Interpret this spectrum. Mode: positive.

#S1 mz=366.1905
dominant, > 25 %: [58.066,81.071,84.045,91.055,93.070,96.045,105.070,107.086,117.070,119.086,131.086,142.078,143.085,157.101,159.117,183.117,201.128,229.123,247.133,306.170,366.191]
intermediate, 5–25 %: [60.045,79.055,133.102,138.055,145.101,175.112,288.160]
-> Main product ions: 229.123 C15H17O2+, 159.117 C12H15+, 131.086 C10H11+, 105.070 C8H9+, 91.055 C7H7+, 84.045 C4H6NO+. The ion is C19H28NO6+. Collision energy 27.5.

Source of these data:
Species named by the depositors: Liriodendron chinense
MS platform: Q Exactive
Dataset: Reference metabolome of Liriodendron chinense, several tissues, redundant spectra removed
